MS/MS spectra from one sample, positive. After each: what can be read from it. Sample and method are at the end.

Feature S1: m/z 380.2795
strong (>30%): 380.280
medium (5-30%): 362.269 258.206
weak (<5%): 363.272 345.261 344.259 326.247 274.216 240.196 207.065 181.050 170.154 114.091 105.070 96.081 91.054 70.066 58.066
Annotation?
Likely formula C22H37NO4 ([M+H]+, ion C22H38NO4+). RT = 167 s

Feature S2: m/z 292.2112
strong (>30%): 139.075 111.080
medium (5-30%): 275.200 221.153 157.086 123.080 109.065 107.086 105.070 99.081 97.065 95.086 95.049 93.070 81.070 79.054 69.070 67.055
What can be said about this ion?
Likely formula C14H26O5 ([M+NH4]+, ion C14H30NO5+). RT = 169 s.
Possible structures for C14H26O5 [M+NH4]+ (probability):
14% CCCCCC(O)C1CC(O)C(CCCC(=O)O)O1
86% not listed

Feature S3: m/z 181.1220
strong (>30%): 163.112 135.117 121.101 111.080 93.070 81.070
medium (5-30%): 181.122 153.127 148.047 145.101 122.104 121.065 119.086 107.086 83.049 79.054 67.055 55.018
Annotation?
The ion is C11H17O2+. RT = 169 s

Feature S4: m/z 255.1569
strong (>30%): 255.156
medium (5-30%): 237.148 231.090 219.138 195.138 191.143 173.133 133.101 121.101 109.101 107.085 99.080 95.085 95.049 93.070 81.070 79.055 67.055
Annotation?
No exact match. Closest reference: FA 18:2;O3 ([M+H-H2O]+ 311.2217), shifted by -56.0626 (-C4H8). Ion formula C14H23O4+. The scaffold is a hypothesis. RT = 169 s

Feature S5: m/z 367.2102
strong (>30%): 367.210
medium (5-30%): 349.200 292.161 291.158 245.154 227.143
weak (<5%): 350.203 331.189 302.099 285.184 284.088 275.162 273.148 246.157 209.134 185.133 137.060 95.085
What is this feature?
Likely formula C20H30O6 ([M+H]+, ion C20H31O6+). RT = 169 s

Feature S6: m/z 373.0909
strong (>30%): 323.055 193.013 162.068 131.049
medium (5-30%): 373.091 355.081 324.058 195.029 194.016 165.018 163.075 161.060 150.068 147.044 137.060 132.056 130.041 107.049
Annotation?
Level 3: related to the [M+H]+ ion of Cleomiscosin A, COc1cc(C2Oc3c(OC)cc4ccc(=O)oc4c3OC2CO)ccc1O, with -CH2 (-14.0157 Da). Likely C19H16O8, observed as [M+H]+. Most simply one CH2 fewer (demethylated form or lower homolog), position undetermined. Treat the relationship as a lead only. RT = 172 s

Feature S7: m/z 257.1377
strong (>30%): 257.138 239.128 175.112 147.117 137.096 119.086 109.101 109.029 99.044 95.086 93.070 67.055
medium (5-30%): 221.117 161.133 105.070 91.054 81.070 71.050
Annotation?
Likely formula C13H20O5 ([M+H]+, ion C13H21O5+). RT = 172 s

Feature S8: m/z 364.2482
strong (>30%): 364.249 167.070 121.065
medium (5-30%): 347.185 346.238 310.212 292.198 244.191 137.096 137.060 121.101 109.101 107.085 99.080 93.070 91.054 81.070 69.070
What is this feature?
Assigned ions: 167.070 C9H11O3+, 121.065 C8H9O+, 81.070 C6H9+. The ion is C21H34NO4+. RT = 174 s

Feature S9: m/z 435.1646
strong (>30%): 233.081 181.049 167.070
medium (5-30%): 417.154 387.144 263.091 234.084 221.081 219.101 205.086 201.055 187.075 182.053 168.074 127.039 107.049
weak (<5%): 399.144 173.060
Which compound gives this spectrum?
Likely formula C22H26O9 ([M+H]+, ion C22H27O9+). RT = 175 s.
Possible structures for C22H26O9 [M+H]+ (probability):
45% Ciwujiatone, COc1cc(C(=O)C2COC(c3cc(OC)c(O)c(OC)c3)C2CO)cc(OC)c1O
3% COc1cc(C2OCC3C2COC3(O)c2cc(OC)c(O)c(OC)c2)cc(OC)c1O (in silico)
52% not listed

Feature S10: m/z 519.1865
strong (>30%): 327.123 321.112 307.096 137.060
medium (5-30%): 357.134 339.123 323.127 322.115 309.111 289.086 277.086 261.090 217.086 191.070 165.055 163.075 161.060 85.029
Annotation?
Assigned ions: 327.123 C19H19O5+, 321.112 C20H17O4+, 307.096 C19H15O4+, 137.060 C8H9O2+. The ion is C26H31O11+. RT = 177 s

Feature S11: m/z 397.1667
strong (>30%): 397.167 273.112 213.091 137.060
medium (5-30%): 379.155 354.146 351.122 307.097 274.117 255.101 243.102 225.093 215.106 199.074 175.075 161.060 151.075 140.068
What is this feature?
The ion is C23H25O6+. RT = 179 s

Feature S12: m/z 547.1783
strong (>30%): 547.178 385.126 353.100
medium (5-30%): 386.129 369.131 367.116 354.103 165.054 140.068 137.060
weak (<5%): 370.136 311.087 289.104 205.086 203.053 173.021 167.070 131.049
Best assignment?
Likely formula C25H32O12 ([M+Na]+, ion C25H32NaO12+). Likely class: Prenol lipids. RT = 181 s.
Possible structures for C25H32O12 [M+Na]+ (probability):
50% Ligstroside, CC=C1C(OC2OC(CO)C(O)C(O)C2O)OC=C(C(=O)OC)C1CC(=O)OCCc1ccc(O)cc1
4% CC=C1C(OC2OC(CO)C(O)C(O)C2O)OC=C(C(=O)OC)C1CC(=O)Oc1ccccc1CCO
46% not listed

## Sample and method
Source: Mus musculus
Acquired on: Q Exactive
Study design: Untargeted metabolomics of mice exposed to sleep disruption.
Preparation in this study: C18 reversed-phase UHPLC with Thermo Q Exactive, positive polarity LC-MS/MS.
Treatment: sleep disruption (group not specified)
Method: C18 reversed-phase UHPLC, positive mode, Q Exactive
Strain: C57BL/6N
Study: ONR MouseStudy
